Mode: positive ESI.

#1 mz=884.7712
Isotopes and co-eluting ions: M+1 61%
strong (>30%): 81.0707 [C6H9+] 67.0551 [C5H7+] 95.0863 [C7H11+] 69.0708 [C5H9+] 93.0706 [C7H9+] 613.5199 79.0551 [C6H7+] 547.4739 [C35H63O4+] 121.1016 [C9H13+] 83.0864 [C6H11+] 109.1018 [C8H13+]
medium (5-30%): 91.0550 [C7H7+] 107.0862 [C8H11+] 587.5039 135.1172 [C10H15+] 97.1019 [C7H13+] 311.2583 575.5034
ID: Level 3: TG 53:5 | C56H98O6 | [M+NH4]+. Sum composition; the individual chains are not resolved. Retention 607 s. Energy setting: 40.

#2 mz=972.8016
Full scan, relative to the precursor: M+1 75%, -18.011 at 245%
strong (>30%): 91.0550 [C7H7+] 627.5358 79.0550 [C6H7+] 93.0706 [C7H9+] 81.0707 [C6H9+] 649.5198 95.0863 [C7H11+] 144.1750 105.0705 [C8H9+] 339.2897 121.1016 [C9H13+] 107.0862 [C8H11+] 131.0860 [C10H11+] 69.0707 [C5H9+] 119.0860 [C9H11+]
medium (5-30%): 117.0703 [C9H9+] 109.1018 [C8H13+] 135.1170 [C10H15+]
ID: Composition C63H106NO6+; not identified further. Confidence 1.00. Retention 613 s. Energy setting: 40.

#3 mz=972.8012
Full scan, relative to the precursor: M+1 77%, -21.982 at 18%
strong (>30%): 627.5357 91.0550 [C7H7+] 81.0707 [C6H9+] 79.0550 [C6H7+] 93.0706 [C7H9+] 95.0862 [C7H11+] 105.0704 [C8H9+] 69.0708 [C5H9+] 121.1016 [C9H13+] 107.0861 [C8H11+]
medium (5-30%): 131.0859 [C10H11+] 119.0861 [C9H11+] 649.5192 83.0863 [C6H11+] 117.0704 [C9H9+] 135.1171 [C10H15+] 109.1017 [C8H13+] 145.1015 [C11H13+]
ID: [M+NH4]+ of TG 60:10, C63H102O6 (rule-based lipid annotation). Only the total of carbons and double bonds is known. Retention 604 s. Energy setting: 40.

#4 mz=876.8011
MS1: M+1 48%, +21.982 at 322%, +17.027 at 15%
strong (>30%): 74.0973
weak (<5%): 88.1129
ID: Composition C55H106NO6+; not identified further. Confidence 0.94. Retention 604 s. Energy setting: 40.

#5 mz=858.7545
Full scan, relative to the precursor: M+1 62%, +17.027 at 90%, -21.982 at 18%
strong (>30%): 81.0707 [C6H9+] 67.0551 [C5H7+] 95.0863 [C7H11+] 69.0707 [C5H9+] 79.0551 [C6H7+] 549.4890 93.0706 [C7H9+] 121.1016 [C9H13+] 587.5040 561.4889 83.0863 [C6H11+]
medium (5-30%): 107.0861 [C8H11+] 109.1018 [C8H13+] 91.0550 [C7H7+] 71.0864 [C5H11+] 97.1019 [C7H13+] 135.1170 [C10H15+] 547.4733
ID: [M+NH4]+ of TG 51:4, C54H96O6 (rule-based lipid annotation). Retention 610 s. Energy setting: 40.

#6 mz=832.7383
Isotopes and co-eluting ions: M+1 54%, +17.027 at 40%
strong (>30%): 67.0551 [C5H7+] 81.0707 [C6H9+] 95.0862 [C7H11+] 561.4888 69.0708 [C5H9+] 121.1016 [C9H13+] 93.0706 [C7H9+] 83.0863 [C6H11+] 547.4733 79.0550 [C6H7+] 109.1017 [C8H13+] 135.1172 [C10H15+] 535.4737 [C34H63O4+]
medium (5-30%): 575.5051 [C37H67O4+] 71.0864 [C5H11+] 107.0861 [C8H11+] 97.1019 [C7H13+] 533.4589 [C34H61O4+]
ID: Lipid: TG 49:3 (C52H94O6, [M+NH4]+). Only the total of carbons and double bonds is known. Retention 604 s. Energy setting: 40.

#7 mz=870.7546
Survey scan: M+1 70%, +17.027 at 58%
strong (>30%): 67.0551 [C5H7+] 81.0707 [C6H9+] 95.0862 [C7H11+] 523.4733 93.0706 [C7H9+] 79.0551 [C6H7+] 91.0550 [C7H7+] 69.0708 [C5H9+] 71.0864 [C5H11+] 549.4887 573.4892 121.1016 [C9H13+] 109.1018 [C8H13+] 83.0863 [C6H11+] 597.4890 107.0861 [C8H11+]
medium (5-30%): 599.5039 105.0705 [C8H9+]
ID: Composition C55H100NO6+; not identified further. Confidence 1.00. Retention 610 s. Energy setting: 40.

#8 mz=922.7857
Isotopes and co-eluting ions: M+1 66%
strong (>30%): 81.0707 [C6H9+] 67.0551 [C5H7+] 95.0863 [C7H11+] 91.0550 [C7H7+] 575.5046 79.0551 [C6H7+] 93.0707 [C7H9+] 549.4893 [C35H65O4+] 69.0708 [C5H9+] 83.0863 [C6H11+] 121.1016 [C9H13+] 651.5358 109.1018 [C8H13+] 105.0705 [C8H9+]
medium (5-30%): 623.5037 107.0862 [C8H11+] 131.0860 [C10H11+] 119.0861 [C9H11+]
ID: [M+NH4]+ of TG 56:7, C59H100O6 (rule-based lipid annotation). Sum composition; the individual chains are not resolved. Retention 610 s. Energy setting: 40.

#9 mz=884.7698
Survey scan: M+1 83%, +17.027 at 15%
strong (>30%): 81.0707 [C6H9+] 95.0862 [C7H11+] 67.0551 [C5H7+] 69.0707 [C5H9+] 93.0706 [C7H9+] 613.5203 79.0550 [C6H7+] 575.5041 83.0863 [C6H11+] 587.5046 121.1016 [C9H13+] 109.1017 [C8H13+]
medium (5-30%): 107.0860 [C8H11+] 135.1170 [C10H15+] 91.0549 [C7H7+] 547.4750 [C35H63O4+] 97.1017 [C7H13+] 585.4878
ID: [M+NH4]+ of TG 53:5, C56H98O6 (rule-based lipid annotation). Sum composition; the individual chains are not resolved. Retention 603 s. Energy setting: 40.

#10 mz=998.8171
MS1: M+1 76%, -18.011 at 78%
strong (>30%): 91.0550 [C7H7+] 653.5509 79.0550 [C6H7+] 81.0707 [C6H9+] 95.0863 [C7H11+] 93.0706 [C7H9+] 105.0705 [C8H9+] 131.0859 [C10H11+] 117.0704 [C9H9+] 119.0859 [C9H11+] 69.0708 [C5H9+]
medium (5-30%): 121.1014 [C9H13+] 107.0861 [C8H11+] 144.1751 649.5192 129.0701 [C10H9+] 145.1015 [C11H13+] 133.1017 [C10H13+]
ID: Composition C65H108NO6+; not identified further. Class: Glycerolipids. Confidence 0.99. Retention 613 s. Energy setting: 40.

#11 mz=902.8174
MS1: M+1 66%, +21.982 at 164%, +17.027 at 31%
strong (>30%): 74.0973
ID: Composition C57H108NO6+; not identified further. Confidence 0.98. Retention 610 s. Energy setting: 40.

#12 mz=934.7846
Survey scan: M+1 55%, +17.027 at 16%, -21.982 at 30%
strong (>30%): 589.5196 67.0551 [C5H7+] 81.0707 [C6H9+] 95.0863 [C7H11+] 69.0708 [C5H9+] 91.0550 [C7H7+] 93.0706 [C7H9+] 79.0551 [C6H7+]
medium (5-30%): 83.0863 [C6H11+] 121.1016 [C9H13+] 105.0705 [C8H9+] 649.5198 109.1017 [C8H13+] 131.0858 [C10H11+] 107.0861 [C8H11+] 135.1173 [C10H15+] 635.5042 117.0703 [C9H9+]
ID: Lipid: TG 57:8 (C60H100O6, [M+NH4]+). Sum composition; the individual chains are not resolved. Retention 603 s. Energy setting: 40.

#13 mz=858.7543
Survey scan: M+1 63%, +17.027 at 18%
strong (>30%): 81.0707 [C6H9+] 67.0551 [C5H7+] 95.0862 [C7H11+] 587.5042 69.0708 [C5H9+] 93.0706 [C7H9+] 561.4888 79.0551 [C6H7+] 83.0863 [C6H11+] 121.1016 [C9H13+] 109.1018 [C8H13+]
medium (5-30%): 547.4731 573.4886 135.1171 [C10H15+] 107.0861 [C8H11+] 97.1019 [C7H13+] 521.4578 311.2581
ID: Level 3: TG 51:4 | C54H96O6 | [M+NH4]+. Sum composition; the individual chains are not resolved. Retention 605 s. Energy setting: 40.

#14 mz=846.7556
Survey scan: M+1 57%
strong (>30%): 575.5048 547.4735 81.0708 [C6H9+] 69.0708 [C5H9+] 67.0552 [C5H7+] 95.0863 [C7H11+] 83.0864 [C6H11+]
medium (5-30%): 93.0707 [C7H9+] 79.0551 [C6H7+] 121.1017 [C9H13+] 97.1019 [C7H13+] 109.1018 [C8H13+] 135.1172 [C10H15+] 107.0862 [C8H11+] 237.2214 149.1330 [C11H17+] 603.5365 [C39H71O4+] 71.0865 [C5H11+]
ID: [M+NH4]+ of TG 50:3, C53H96O6 (rule-based lipid annotation). Sum composition; the individual chains are not resolved. Retention 607 s. Energy setting: 40.

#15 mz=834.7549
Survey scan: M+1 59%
strong (>30%): 563.5046 535.4725 81.0707 [C6H9+] 95.0863 [C7H11+] 69.0708 [C5H9+] 67.0551 [C5H7+] 83.0863 [C6H11+] 575.5037 547.4733 109.1017 [C8H13+]
medium (5-30%): 97.1019 [C7H13+] 93.0706 [C7H9+] 71.0864 [C5H11+] 79.0551 [C6H7+] 121.1018 [C9H13+] 135.1175 [C10H15+] 123.1173 [C9H15+] 107.0861 [C8H11+]
ID: [M+NH4]+ of TG 49:2, C52H96O6 (rule-based lipid annotation). Sum composition; the individual chains are not resolved. Retention 613 s. Energy setting: 40.

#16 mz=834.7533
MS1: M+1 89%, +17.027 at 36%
strong (>30%): 81.0706 [C6H9+] 67.0551 [C5H7+] 95.0863 [C7H11+] 69.0706 [C5H9+] 93.0709 [C7H9+] 83.0865 [C6H11+] 79.0551 [C6H7+] 121.1020 [C9H13+] 71.0866 [C5H11+] 535.4702 563.5004 549.4836
medium (5-30%): 562.4923 135.1174 [C10H15+] 97.1021 [C7H13+] 536.4786 107.0864 [C8H11+] 109.1018 [C8H13+]
ID: Composition C52H100NO6+; not identified further. Confidence 1.00. Retention 608 s. Energy setting: 40.

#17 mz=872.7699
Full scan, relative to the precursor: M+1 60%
strong (>30%): 575.5043 601.5201 573.4888 81.0707 [C6H9+] 67.0551 [C5H7+] 95.0862 [C7H11+] 69.0707 [C5H9+] 83.0863 [C6H11+] 93.0706 [C7H9+]
medium (5-30%): 79.0550 [C6H7+] 121.1017 [C9H13+] 109.1017 [C8H13+] 97.1019 [C7H13+] 135.1171 [C10H15+] 547.4731 107.0861 [C8H11+] 91.0550 [C7H7+] 123.1171 [C9H15+]
ID: [M+NH4]+ of TG 52:4, C55H98O6 (rule-based lipid annotation). Sum composition; the individual chains are not resolved. Retention 610 s. Energy setting: 40.

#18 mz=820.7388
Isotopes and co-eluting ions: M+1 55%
strong (>30%): 549.4888 521.4573 69.0708 [C5H9+] 81.0707 [C6H9+] 95.0863 [C7H11+] 67.0551 [C5H7+] 575.5046 57.0708 [C4H9+] 547.4732 83.0863 [C6H11+]
medium (5-30%): 71.0864 [C5H11+] 93.0706 [C7H9+] 109.1017 [C8H13+] 79.0551 [C6H7+] 121.1016 [C9H13+] 97.1019 [C7H13+] 135.1172 [C10H15+] 85.1020 [C6H13+]
ID: Lipid: TG 48:2 (C51H94O6, [M+NH4]+). Retention 604 s. Energy setting: 40.

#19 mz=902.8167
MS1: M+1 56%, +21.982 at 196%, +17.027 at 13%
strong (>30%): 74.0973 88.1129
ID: Composition C57H108NO6+; not identified further. Class: Glycerolipids. Confidence 0.98. Retention 605 s. Energy setting: 40.

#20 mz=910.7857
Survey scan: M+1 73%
strong (>30%): 81.0707 [C6H9+] 67.0551 [C5H7+] 95.0863 [C7H11+] 93.0706 [C7H9+] 69.0708 [C5H9+] 79.0551 [C6H7+] 91.0550 [C7H7+] 639.5361 121.1017 [C9H13+] 83.0863 [C6H11+] 613.5202 105.0705 [C8H9+] 575.5038
medium (5-30%): 109.1017 [C8H13+] 107.0861 [C8H11+] 135.1171 [C10H15+] 573.4895 [C37H65O4+] 97.1019 [C7H13+]
ID: Level 3: TG 55:6 | C58H100O6 | [M+NH4]+. Retention 611 s. Energy setting: 40.

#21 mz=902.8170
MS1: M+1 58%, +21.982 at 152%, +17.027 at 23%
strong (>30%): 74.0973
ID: Composition C57H108NO6+; not identified further. Confidence 0.99. Retention 614 s. Energy setting: 40.

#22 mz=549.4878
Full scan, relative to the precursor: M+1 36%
strong (>30%): 549.4883 [C35H65O4+ (precursor)] 57.0708 [C4H9+] 81.0707 [C6H9+] 95.0862 [C7H11+] 67.0551 [C5H7+]
medium (5-30%): 69.0707 [C5H9+] 55.0551 [C4H7+] 83.0863 [C6H11+] 71.0864 [C5H11+] 93.0706 [C7H9+] 79.0551 [C6H7+] 121.1016 [C9H13+] 109.1018 [C8H13+] 97.1019 [C7H13+] 85.1020 [C6H13+] 135.1171 [C10H15+] 313.2735 107.0861 [C8H11+]
ID: Composition C35H65O4+; not identified further. Confidence 1.00. Retention 613 s. Energy setting: 40.

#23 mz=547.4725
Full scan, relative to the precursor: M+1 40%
strong (>30%): 547.4733 [C35H63O4+ (precursor)] 81.0707 [C6H9+] 69.0708 [C5H9+] 67.0551 [C5H7+] 55.0551 [C4H7+] 95.0863 [C7H11+] 83.0863 [C6H11+]
medium (5-30%): 93.0706 [C7H9+] 121.1016 [C9H13+] 79.0551 [C6H7+] 135.1171 [C10H15+] 311.2584 97.1018 [C7H13+] 57.0708 [C4H9+] 109.1018 [C8H13+] 107.0861 [C8H11+] 237.2211 219.2112 [C16H27+]
ID: Composition C35H63O4+; not identified further. Confidence 0.99. Retention 612 s. Energy setting: 40.

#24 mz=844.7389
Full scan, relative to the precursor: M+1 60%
strong (>30%): 81.0707 [C6H9+] 67.0551 [C5H7+] 95.0862 [C7H11+] 93.0706 [C7H9+] 79.0550 [C6H7+] 573.4885 69.0707 [C5H9+] 575.5041 121.1016 [C9H13+] 547.4732 83.0863 [C6H11+] 91.0549 [C7H7+] 549.4888 109.1017 [C8H13+] 71.0864 [C5H11+] 521.4565
medium (5-30%): 107.0860 [C8H11+] 135.1172 [C10H15+]
ID: Level 3: TG 50:4 | C53H94O6 | [M+NH4]+. Retention 602 s. Energy setting: 40.

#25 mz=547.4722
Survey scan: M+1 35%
strong (>30%): 547.4734 [C35H63O4+ (precursor)] 81.0707 [C6H9+] 69.0708 [C5H9+] 67.0551 [C5H7+] 55.0551 [C4H7+] 95.0862 [C7H11+]
medium (5-30%): 83.0863 [C6H11+] 121.1016 [C9H13+] 93.0706 [C7H9+] 79.0551 [C6H7+] 135.1171 [C10H15+] 97.1019 [C7H13+] 109.1017 [C8H13+] 237.2215 107.0862 [C8H11+] 57.0708 [C4H9+] 123.1172 [C9H15+] 149.1328 [C11H17+]
ID: Composition C35H63O4+; not identified further. Confidence 0.99. Retention 607 s. Energy setting: 40.

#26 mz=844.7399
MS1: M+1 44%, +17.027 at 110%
strong (>30%): 81.0707 [C6H9+] 67.0551 [C5H7+] 95.0863 [C7H11+] 93.0706 [C7H9+] 79.0551 [C6H7+] 575.5046 69.0708 [C5H9+] 547.4733 121.1016 [C9H13+] 83.0863 [C6H11+] 573.4897 [C37H65O4+] 109.1017 [C8H13+] 71.0864 [C5H11+] 91.0550 [C7H7+] 523.4728
medium (5-30%): 521.4573 577.5204 107.0862 [C8H11+]
ID: Lipid: TG 50:4 (C53H94O6, [M+NH4]+). Retention 607 s. Energy setting: 40.

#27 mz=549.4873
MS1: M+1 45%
strong (>30%): 549.4887 [C35H65O4+ (precursor)] 57.0708 [C4H9+] 95.0862 [C7H11+] 81.0707 [C6H9+] 69.0707 [C5H9+] 67.0551 [C5H7+]
medium (5-30%): 55.0551 [C4H7+] 71.0864 [C5H11+] 83.0863 [C6H11+] 109.1017 [C8H13+] 97.1018 [C7H13+] 85.1018 [C6H13+] 93.0706 [C7H9+] 121.1015 [C9H13+] 79.0550 [C6H7+] 135.1170 [C10H15+] 123.1172 [C9H15+] 107.0861 [C8H11+]
ID: Composition C35H65O4+; not identified further. Confidence 1.00. Retention 604 s. Energy setting: 40.

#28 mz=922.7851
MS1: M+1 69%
strong (>30%): 81.0707 [C6H9+] 67.0551 [C5H7+] 95.0863 [C7H11+] 91.0550 [C7H7+] 79.0551 [C6H7+] 93.0706 [C7H9+] 69.0708 [C5H9+] 575.5049 651.5358 121.1017 [C9H13+] 623.5042 83.0863 [C6H11+] 105.0705 [C8H9+] 131.0860 [C10H11+] 549.4883 107.0862 [C8H11+]
medium (5-30%): 135.1172 [C10H15+] 109.1018 [C8H13+]
ID: [M+NH4]+ of TG 56:7, C59H100O6 (rule-based lipid annotation). Sum composition; the individual chains are not resolved. Retention 606 s. Energy setting: 40.

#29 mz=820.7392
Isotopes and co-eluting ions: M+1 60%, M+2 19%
strong (>30%): 549.4889 81.0707 [C6H9+] 67.0551 [C5H7+] 57.0708 [C4H9+] 95.0863 [C7H11+] 69.0708 [C5H9+] 547.4727
medium (5-30%): 83.0864 [C6H11+] 121.1017 [C9H13+] 71.0864 [C5H11+] 521.4575 93.0706 [C7H9+] 575.5035 135.1172 [C10H15+] 79.0551 [C6H7+] 109.1017 [C8H13+] 97.1019 [C7H13+] 111.0810 [C7H11O+]
ID: Lipid: TG 48:2 (C51H94O6, [M+NH4]+). Only the total of carbons and double bonds is known. Retention 613 s. Energy setting: 40.

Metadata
Organism: Homo sapiens
Instrument: Thermo Q Exactive HF hybrid Orbitrap
Sample metadata: time: 4 days; strain: A549; material: A549 cells; treatment: mock infection (DMEM only)
Dataset: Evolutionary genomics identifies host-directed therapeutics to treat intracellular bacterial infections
